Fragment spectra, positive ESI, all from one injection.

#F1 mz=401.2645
s (33-100%): 152.1071 [C9H14NO+] 84.0811 [C5H10N+] | m (8-33%): 383.2539 [C20H35N2O5+] 170.1185 [C9H16NO2+] 134.0966 [C9H12N+] 122.0963 [C8H12N+] 114.0556 [C5H8NO2+] 109.1011 [C8H13+] | w (0-8%): 401.2623 [C20H37N2O6+ (precursor)] 384.2554 365.2440 [C20H33N2O4+] 345.1993 196.1337 [C11H18NO2+] 153.1113 96.0448 [C5H6NO+] 84.0447 [C4H6NO+] 60.0446 [C2H6NO+]
-> C20H37N2O6+; most likely C20H36N2O6 as [M+H]+. No structure assigned. Likely class: Carboxylic acids and derivatives. Estimated probability 0.96. Elutes at 6.6 min.
Candidates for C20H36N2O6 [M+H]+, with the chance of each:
C=C(C)CC(NC(=O)C(CO)NC(=O)CCCCC(C)C)C(O)C1(CO)CO1 (in silico) 19%
none of these 81%

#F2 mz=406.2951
s (33-100%): 406.2950 [C24H40NO4+ (precursor)] 371.2573 [C24H35O3+] 353.2468 [C24H33O2+] | m (8-33%): 389.2712 372.2586 370.2732 [C24H36NO2+] 354.2499 335.2354 325.2513 307.2427 [C23H31+] 199.1464 197.1315 171.1167 [C13H15+] 159.1178 [C12H15+] 157.0999 147.1163 [C11H15+] 145.1004 [C11H13+] 133.1010 [C10H13+] 119.0866 109.1014 [C8H13+] 107.0864 [C8H11+] 105.0705 [C8H9+] 95.0857 [C7H11+] 93.0697 [C7H9+] 81.0699 [C6H9+] | w (0-8%): 336.2435 253.1957 243.1383 213.1673 211.1490 [C16H19+] 193.1090 183.1167 [C14H15+] 155.0883 129.0701 [C10H9+] 121.1031 91.0546 [C7H7+]
-> The ion is C24H40NO4+. Estimated probability 0.99. Elutes at 6.3 min.

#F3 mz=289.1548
s (33-100%): 271.1447 [C16H19N2O2+] | m (8-33%): 289.1555 [C16H21N2O3+ (precursor)] 173.0715 [C10H9N2O+] 160.0639 [C9H8N2O+•] | w (0-8%): 272.1455 243.1481 161.0721 120.0449 [C7H6NO+]
-> C16H21N2O3+; most likely C16H20N2O3 as [M+H]+. No structure assigned. Likely class: Diazanaphthalenes. Estimated probability 0.99. Elutes at 6.1 min.
Candidates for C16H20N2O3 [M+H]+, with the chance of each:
O=C(O)CCCCCCCc1nc(=O)c2ccccc2[nH]1 (in silico) 14%
none of these 86%

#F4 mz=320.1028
s (33-100%): 303.0759 [C18H11N2O3+] 247.0868 [C16H11N2O+] | m (8-33%): 304.0791 229.0755 [C16H9N2+]
-> C18H14N3O3+; most likely C18H13N3O3 as [M+H]+. No structure assigned. Estimated probability 0.71. Elutes at 6.5 min.

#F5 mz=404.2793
s (33-100%): 404.2792 [C24H38NO4+ (precursor)] 387.2532 [C24H35O4+] 369.2417 [C24H33O3+] 351.2313 [C24H31O2+] 323.2372 [C23H31O+] | m (8-33%): 388.2595 370.2454 352.2360 333.2223 [C24H29O+] 305.2266 [C23H29+] 223.1490 209.1309 197.1324 [C15H17+] 195.1167 [C15H15+] 159.1164 [C12H15+] 145.1012 [C11H13+] 93.0691 [C7H9+] | w (0-8%): 324.2421 237.1638 211.1478 [C16H19+] 185.1332 [C14H17+] 183.1177 [C14H15+] 171.1177 [C13H15+] 169.1003 [C13H13+] 157.1003 [C12H13+] 147.1159 [C11H15+] 143.0847 [C11H11+] 133.1016 [C10H13+] 119.0845 107.0862 [C8H11+] 105.0701 [C8H9+] 95.0863 [C7H11+]
-> The ion is C24H38NO4+. Estimated probability 1.00. Elutes at 6.7 min.

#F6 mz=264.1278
s (33-100%): 196.0651 [C7H10N5S+] | m (8-33%): 264.1274 [C12H18N5S+ (precursor)] 164.0141 148.0616 [C6H6N5+] | w (0-8%): 197.0669
-> C12H18N5S+; most likely C12H17N5S as [M+H]+. No structure assigned. Estimated probability 0.99. Elutes at 6.7 min.
Candidates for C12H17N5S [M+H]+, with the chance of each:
CSc1nc(NCC=C(C)C)c2ncn(C)c2n1 48%
CSc1nc(NCC=C(C)C)c2c(ncn2C)n1 5%
CSc1nc(NCC=C(C)C)c2n[nH]c(C)c2n1 3%
CSc1nc(NCC=C(C)C)c2[nH]c(C)nc2n1 (in silico) 3%
none of these 41%

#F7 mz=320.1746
s (33-100%): 261.1386 [C18H17N2+] 91.0537 [C7H7+] | m (8-33%): 320.1758 [C20H22N3O+ (precursor)] 262.1410 183.0922 [C12H11N2+] | w (0-8%): 305.1667 156.0801 [C11H10N+] 129.0704 [C10H9+]
-> C20H22N3O+; most likely C20H21N3O as [M+H]+. No structure assigned. Estimated probability 0.98. Elutes at 6.0 min.
Candidates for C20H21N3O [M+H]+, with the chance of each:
CC(=O)NC(Cc1ccccc1)c1ncc(Cc2ccccc2)[nH]1 (in silico) 17%
none of these 83%

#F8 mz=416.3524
s (33-100%): 416.3518 [C27H46NO2+ (precursor)] | m (8-33%): 98.0963 [C6H12N+] | w (0-8%): 414.3183 215.1029 99.1004 84.0813 [C5H10N+]
-> The ion is C27H46NO2+. Estimated probability 0.97. Elutes at 6.0 min.
Candidates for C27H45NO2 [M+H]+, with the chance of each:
Teinemine, CC1CCC(C(C)C2C(O)CC3C4CC=C5CC(O)CCC5(C)C4CCC32C)NC1 37%
CN(C)CC1CCC2C(CC3C4CCC5C(C)(C)C(O)CCC56CC46CCC23C)O1 6%
CC1CCC(C(C)C2C(O)CC3C4CCC5=CC(O)CCC5(C)C4CCC32C)NC1 5%
none of these 52%

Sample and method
Source: Streptomyces sp. BRA-346
Instrument: ESI-qQTOF Impact II
Run details: extract: ethyl acetate crude extract; method: positive mode UPLC-MS/MS; medium: A1 medium; treatment: no elicitor
Data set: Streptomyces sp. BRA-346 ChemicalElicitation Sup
